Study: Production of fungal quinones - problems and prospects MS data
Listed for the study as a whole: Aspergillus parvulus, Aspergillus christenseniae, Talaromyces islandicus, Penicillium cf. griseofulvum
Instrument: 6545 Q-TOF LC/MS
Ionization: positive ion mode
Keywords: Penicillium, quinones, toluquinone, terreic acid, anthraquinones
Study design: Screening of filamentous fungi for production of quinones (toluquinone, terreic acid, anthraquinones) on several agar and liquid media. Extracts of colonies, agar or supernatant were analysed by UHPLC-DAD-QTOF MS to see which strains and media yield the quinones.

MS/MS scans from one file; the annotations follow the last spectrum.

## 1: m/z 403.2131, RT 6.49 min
top [50-100%]: 83.0485 [C5H7O+],139.0383 [C7H7O3+]
high [20-50%]: 91.0537 [C7H7+],95.0488 [C6H7O+]
mid [5-20%]: 43.0167 [C2H3O+],79.0537 [C6H7+],105.0691 [C8H9+],117.0695 [C9H9+],119.0856 [C9H11+],123.0795 [C8H11O+],129.0692 [C10H9+],143.0854 [C11H11+],151.0753 [C9H11O2+],191.0706 [C11H11O3+]
## 2: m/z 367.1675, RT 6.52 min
top [50-100%]: 160.0760 [C10H10NO+]
high [20-50%]: 184.0759 [C12H10NO+],226.1226 [C15H16NO+]
mid [5-20%]: 140.0700 [C7H10NO2+],148.0753 [C9H10NO+],158.0967 [C11H12N+],182.0812 [C9H12NO3+],190.0853 [C11H12NO2+],192.0662 [C10H10NO3+],210.0918 [C14H12NO+],238.1223 [C16H16NO+],266.1182 [C17H16NO2+]
low [0-5%]: 214.1230 [C14H16NO+],307.1445 [C19H19N2O2+ (C2H4O2 lost)]
## 3: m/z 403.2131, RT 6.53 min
top [50-100%]: 139.0385 [C7H7O3+],301.1428 [C18H21O4+],403.2115 [C23H31O6+ precursor]
high [20-50%]: 83.0486 [C5H7O+],147.0802 [C10H11O+],283.1331 [C18H19O3+]
mid [5-20%]: 43.0169 [C2H3O+],145.0635 [C10H9O+],167.0690 [C9H11O3+],193.0851 [C11H13O3+],221.0822,243.1009 [C15H15O3+],255.1380 [C17H19O2+],273.1491 [C17H21O3+]
## 4: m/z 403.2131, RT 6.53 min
top [50-100%]: 83.0485 [C5H7O+],139.0384 [C7H7O3+]
high [20-50%]: 43.0168 [C2H3O+],191.0710 [C11H11O3+]
mid [5-20%]: 57.0691 [C4H9+],67.0532 [C5H7+],91.0535 [C7H7+],119.0861 [C9H11+],121.0630,129.0697 [C10H9+],141.0696 [C11H9+],143.0847 [C11H11+],147.0800 [C10H11O+],175.0738 [C11H11O2+]
## 5: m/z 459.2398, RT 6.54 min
top [50-100%]: 125.0232 [C6H5O3+]
high [20-50%]: 105.0690 [C8H9+],111.0797 [C7H11O+],147.0800 [C10H11O+],175.0750 [C11H11O2+],203.0699 [C12H11O3+]
mid [5-20%]: 43.0169 [C2H3O+],83.0129 [C4H3O2+],93.0692 [C7H9+],109.0636 [C7H9O+],121.0646 [C8H9O+],131.0851 [C10H11+],137.0592 [C8H9O2+],171.0802 [C12H11O+]
## 6: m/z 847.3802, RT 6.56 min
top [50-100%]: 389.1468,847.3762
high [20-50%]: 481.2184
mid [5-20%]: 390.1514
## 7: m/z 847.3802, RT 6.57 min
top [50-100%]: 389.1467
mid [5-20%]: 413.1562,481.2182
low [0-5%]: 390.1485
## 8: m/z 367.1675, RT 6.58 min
top [50-100%]: 160.0761 [C10H10NO+]
high [20-50%]: 226.1226 [C15H16NO+]
mid [5-20%]: 98.0594 [C5H8NO+],125.0232 [C6H5O3+],140.0701 [C7H10NO2+],148.0755 [C9H10NO+],162.0912 [C10H12NO+],182.0814 [C9H12NO3+],184.0758 [C12H10NO+],190.0863 [C11H12NO2+],192.0661 [C10H10NO3+],238.1227 [C16H16NO+],279.1493 [C18H19N2O+ (C3H4O3 lost)],307.1446 [C19H19N2O2+ (C2H4O2 lost)]
## 9: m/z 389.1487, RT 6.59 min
top [50-100%]: 389.1476 [C21H22N2NaO4+ precursor]
high [20-50%]: 371.1356 [C21H20N2NaO3+ (H2O lost)]
mid [5-20%]: 96.9950,143.0712 [C8H10NNa+•],158.0276,162.0231,184.0337,220.0260,229.0704 [C11H12NNaO3+•],277.1335 [C18H17N2O+],347.1375,387.0993
low [0-5%]: 192.0232,208.0579 [C8H11NNaO4+]
## 10: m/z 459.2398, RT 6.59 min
top [50-100%]: 391.1756 [C21H27O7+ (C5H8 lost)]
mid [5-20%]: 111.0071 [C5H3O3+],125.0959 [C8H13O+],177.0548 [C10H9O3+],189.0550 [C11H9O3+],203.0701 [C12H11O3+],217.0857 [C13H13O3+],231.0644 [C13H11O4+],245.0805 [C14H13O4+],249.0754 [C13H13O5+],271.0970 [C16H15O4+],285.1119 [C17H17O4+],289.1077 [C16H17O5+]
low [0-5%]: 191.0705 [C11H11O3+]
## 11: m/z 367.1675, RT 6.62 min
top [50-100%]: 160.0759 [C10H10NO+]
high [20-50%]: 226.1224 [C15H16NO+]
mid [5-20%]: 98.0593 [C5H8NO+],125.0231 [C6H5O3+],140.0701 [C7H10NO2+],148.0753 [C9H10NO+],162.0903 [C10H12NO+],182.0809 [C9H12NO3+],184.0758 [C12H10NO+],190.0863 [C11H12NO2+],192.0654 [C10H10NO3+],237.1023 [C15H13N2O+],279.1492 [C18H19N2O+ (C3H4O3 lost)],307.1443 [C19H19N2O2+ (C2H4O2 lost)]
## 12: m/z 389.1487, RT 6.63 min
top [50-100%]: 389.1481 [C21H22N2NaO4+ precursor]
high [20-50%]: 143.0726 [C10H9N+•],226.1212,371.1333 [C21H20N2NaO3+ (H2O lost)]
mid [5-20%]: 60.0430,137.0953 [C9H13O+],144.0941,182.0561 [C10H9NNaO+],208.0281,216.0477,229.0725 [C14H10N2Na+],264.0698,303.1075,347.1368 [C19H20N2NaO3+ (C2H2O lost)]

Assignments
1 (403.2131): Likely formula C23H30O6 ([M+H]+, ion C23H31O6+). (p = 0.98).
Ranked candidates for C23H30O6 [M+H]+: Citreoviridin, COc1cc(=O)oc(C=CC=CC=CC(C)=CC2(C)OC(C)C(C)(O)C2O)c1C (0.08); Citreoviridin 1b, COc1cc(C=CC=CC=CC(C)=CC2(C)OC(C)C(C)(O)C2O)oc(=O)c1C (0.04); other (0.88)
2 (367.1675): Likely formula C21H22N2O4 ([M+H]+, ion C21H23N2O4+). (p = 0.96).
Ranked candidates for C21H22N2O4 [M+H]+: Speradine a, CC(=O)C1=C(O)C2C3C4C(=O)N(C)c5cccc(c54)CC3C(C)(C)N2C1=O (0.42); other (0.58)
3 (403.2131): Likely formula C23H30O6 ([M+H]+, ion C23H31O6+). Class: Pyrans.
4 (403.2131): Likely formula C23H30O6 ([M+H]+, ion C23H31O6+).
Ranked candidates for C23H30O6 [M+H]+: Citreoviridin, COc1cc(=O)oc(C=CC=CC=CC(C)=CC2(C)OC(C)C(C)(O)C2O)c1C (0.15); Citreoviridin 1b, COc1cc(C=CC=CC=CC(C)=CC2(C)OC(C)C(C)(O)C2O)oc(=O)c1C (0.11); COc1cc(=O)oc(C2(C)OC2C(C)=CC(C)=CC2(C)OC(C)C3(C)OC23)c1C (0.06); other (0.68)
5 (459.2398): Composition C26H35O7+; not identified further. (p = 0.94)
6 (847.3802): Unknown.
7 (847.3802): No annotation.
8 (367.1675): Likely formula C21H22N2O4 ([M+H]+, ion C21H23N2O4+). (p = 0.94).
Ranked candidates for C21H22N2O4 [M+H]+: Speradine a, CC(=O)C1=C(O)C2C3C4C(=O)N(C)c5cccc(c54)CC3C(C)(C)N2C1=O (0.42); other (0.58)
9 (389.1487): Likely formula C21H22N2O4 ([M+Na]+, ion C21H22N2NaO4+). Class: Isoindoles and derivatives. Another ion of the same compound would help confirm this.
10 (459.2398): Likely formula C26H34O7 ([M+H]+, ion C26H35O7+).
11 (367.1675): Likely formula C21H22N2O4 ([M+H]+, ion C21H23N2O4+).
Ranked candidates for C21H22N2O4 [M+H]+: Speradine a, CC(=O)C1=C(O)C2C3C4C(=O)N(C)c5cccc(c54)CC3C(C)(C)N2C1=O (0.42); other (0.58)
12 (389.1487): Likely formula C21H22N2O4 ([M+Na]+, ion C21H22N2NaO4+). Class: Isoindoles and derivatives. Another ion of the same compound would help confirm this.
